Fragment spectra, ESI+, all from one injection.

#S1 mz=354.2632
97.0647 164 C6H9O+
99.0439 55 C5H7O2+
113.0593 136 C6H9O2+
125.0592 999 C7H9O2+
126.0632 83
223.1695 854 C14H23O2+
224.1726 130
Assignment: Ion formula C20H36NO4+; adduct and structure open. RT 719 s.

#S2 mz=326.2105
173.0834 150 C11H11NO+•
284.2010 999 C19H26NO+ loss of C2H2O
285.2040 229
326.2107 57 precursor
Assignment: C21H28NO2+; most likely C21H27NO2 as [M+H]+. No structure assigned. RT 725 s.
Ranked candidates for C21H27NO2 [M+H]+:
[3-methyl-2-[(E)-non-2-enyl]quinolin-4-yl] acetate, CCCCCCC=CCc1nc2ccccc2c(OC(C)=O)c1C, p=36%
not listed, p=64%

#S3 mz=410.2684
120.0442 460 C7H6NO+
121.0472 32
132.0806 33 C9H10N+
268.1329 26 C17H18NO2+
324.1579 41 C20H22NO3+ loss of C6H14
325.1678 93 C20H23NO3+•
354.2446 33
392.2596 24 C26H34NO2+ loss of H2O
410.2688 999 precursor
Assignment: Tentative composition C26H36NO3+. RT 725 s.

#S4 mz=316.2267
130.0650 75 C9H8N+
144.0805 88 C10H10N+
146.0597 135
158.0602 83 C10H8NO+
172.0751 101 C11H10NO+
173.0835 999 C11H11NO+•
174.0868 122
176.0701 193 C10H10NO2+
186.0916 219 C12H12NO+
187.0976 68
200.1064 205 C13H14NO+
298.2172 46 C20H28NO+ loss of H2O
316.2269 693 precursor
Assignment: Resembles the [M+H]+ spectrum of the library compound (CCCCCCCCCc1c(C)c(O)c2ccccc2[n+]1[O-], m/z 302.2115); the precursor differs by +CH2. Likely C20H29NO2, observed as [M+H]+. Probably one more CH2 (methylated form or homolog); the site is not known. The formula is firmer than the structure. RT 739 s.

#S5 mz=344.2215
173.0833 293 C11H11NO+•
174.0871 46
176.0706 107 C10H10NO2+
186.0918 49 C12H12NO+
200.1070 42 C13H14NO+
300.1963 146 C19H26NO2+ loss of C2H4O
301.2000 49
302.2116 999 C19H28NO2+ loss of C2H2O
303.2143 195
342.2062 57
344.2213 469 precursor
Assignment: C21H30NO3+; most likely C21H29NO3 as [M+H]+. No structure assigned. RT 785 s.
Ranked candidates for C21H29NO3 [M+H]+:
CCCCCCCCCc1c(C)c(=O)c2ccccc2n1OC(C)=O, p=33%
(2-nonyl-4-oxoquinolin-1-yl)methyl acetate, CCCCCCCCCc1cc(=O)c2ccccc2n1COC(C)=O, p=7%
CC(=O)OCCCCCCCCCc1cc(=O)c2ccccc2n1C (in silico), p=3%
not listed, p=57%

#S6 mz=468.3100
81.0696 156 C6H9+
85.0644 43 C5H9O+
93.0702 49 C7H9+
106.0648 56 C7H8N+
107.0851 52 C8H11+
121.1005 41 C9H13+
127.0756 62 C7H11O2+
134.0594 162 C8H8NO+
135.1166 65 C10H15+
150.0547 999 C8H8NO2+
151.0569 82
190.0862 59 C11H12NO2+
274.1795 45 C17H24NO2+
432.2893 251 C29H38NO2+ loss of 2 H2O
433.2941 77
450.2999 320 C29H40NO3+ loss of H2O
451.3021 98
468.3095 87 precursor
Assignment: Ion formula C29H42NO4+; adduct and structure open. RT 788 s.

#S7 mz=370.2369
173.0835 93
174.0914 51 C11H12NO+
176.0710 63 C10H10NO2+
198.0908 75 C13H12NO+
300.1943 45 C19H26NO2+ loss of C4H6O
328.2268 999 C21H30NO2+ loss of C2H2O
329.2306 218
370.2368 616 precursor
Assignment: Tentative composition C23H32NO3+. RT 839 s.

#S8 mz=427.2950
120.0439 61 C7H6NO+
125.0596 66 C7H9O2+
144.0802 146 C10H10N+
160.0753 313 C10H10NO+
162.0913 250 C10H12NO+
172.0769 74
172.1122 141 C12H14N+
176.0699 153 C10H10NO2+
182.1903 300 C12H24N+
190.0858 206 C11H12NO2+
200.1068 654 C13H14NO+
201.1105 98
228.1024 62 C14H14NO2+
246.1124 999 C14H16NO3+
247.1183 119
278.2123 243 C17H28NO2+
425.2146 120
427.2967 299 precursor
Assignment: Formula only (level 4): C26H38N2O3, [M+H]+. RT 841 s.

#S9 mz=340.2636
81.0698 18 C6H9+
95.0855 20 C7H11+
144.0807 28 C10H10N+
172.0758 22 C11H10NO+
173.0835 305 C11H11NO+•
174.0885 62
184.0750 38 C12H10NO+
186.0915 57 C12H12NO+
198.0916 29 C13H12NO+
200.1066 22 C13H14NO+
233.2242 23
251.2371 57 C17H31O+ loss of C6H3N
325.2733 23
340.2632 999 precursor
Assignment: C23H34NO+; most likely C23H33NO as [M+H]+. No structure assigned. RT 852 s.
Ranked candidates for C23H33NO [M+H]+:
1-methyl-2-[(Z)-tridec-3-enyl]quinolin-4-one, CCCCCCCCCC=CCCc1cc(=O)c2ccccc2n1C, p=30%
CCCCCCCCCCC=CCc1[nH]c2ccccc2c(=O)c1C (in silico), p=6%
1-methyl-8-[(E)-tridec-2-enyl]quinolin-4-one, CCCCCCCCCCC=CCc1cccc2c(=O)ccn(C)c12, p=5%
not listed, p=59%

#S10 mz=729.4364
169.0471 43 C6H10NaO4+
267.1933 109 C14H28NaO3+
315.1049 414 C12H20NaO8+
316.1072 42
333.1151 90 C12H22NaO9+
437.3247 231
438.3289 75
583.3864 57
729.4367 999 precursor
Assignment: C36H66NaO13+; most likely C36H66O13 as [M+Na]+. No structure assigned. Likely class: Fatty Acyls. RT 873 s.
Ranked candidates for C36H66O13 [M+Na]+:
CCCCCCCCCCCC(CC(=O)OC(CCCCCCC)CC(=O)O)OC1OC(C)C(O)C(O)C1OC1OC(C)C(O)C(O)C1O (in silico), p=19%
not listed, p=81%

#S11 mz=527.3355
69.0700 55 C5H9+
83.0852 256 C6H11+
97.1010 165 C7H13+
167.1432 999 C11H19O+
168.1461 114
301.1812 50
343.1902 48 C21H27O4+
465.3343 54 C31H45O3+ loss of CH2O3
483.3464 202 C31H47O4+ loss of CO2
484.3534 50
509.3239 270 C32H45O5+ loss of H2O
510.3293 92
527.3359 596 precursor
Assignment: Ion formula C32H47O6+; adduct and structure open. RT 938 s.

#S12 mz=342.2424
69.0693 37 C5H9+
83.0855 154 C6H11+
97.1008 95 C7H13+
132.0809 39 C9H10N+
146.0595 140 C9H8NO+
158.0960 82 C11H12N+
160.0753 107 C10H10NO+
167.1429 897 C11H19O+
168.1466 103
342.2425 999 precursor
Assignment: C22H32NO2+; most likely C22H31NO2 as [M+H]+. No structure assigned. RT 946 s.

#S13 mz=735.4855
85.0281 303 C4H5O2+
111.0440 184 C6H7O2+
129.0542 246 C6H9O3+
147.0652 219 C6H11O4+
163.1479 260 C12H19+
181.1587 366 C12H21O+
191.1798 208 C14H23+
199.1694 351 C12H23O2+
209.1902 260 C14H25O+
217.1799 143 C12H25O3+
227.2006 285 C14H27O2+
239.0915 221 C12H15O5+
257.1020 156 C12H17O6+
275.1127 143 C12H19O7+
293.1228 999 C12H21O8+
294.1256 132
300.1968 140
443.3723 365 C26H51O5+
Assignment: C38H71O13+; most likely C38H70O13 as [M+H]+. No structure assigned. RT 955 s.
Ranked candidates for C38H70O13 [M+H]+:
CCCCCCCCCCCC(CC(=O)OC(CCCCCCCCC)CC(=O)O)OC1OC(C)C(O)C(O)C1OC1OC(C)C(O)C(O)C1O (in silico), p=12%
CCCCCCCCCCCC(CC(=O)O)OC(=O)CC(CCCCCCCCC)OC1OC(C)C(O)C(O)C1OC1OC(C)C(O)C(O)C1O (in silico), p=6%
not listed, p=82%

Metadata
Source: Burkholderia thailandensis
Mass spectrometer: impact II
Material: bacterial culture extract
Accession: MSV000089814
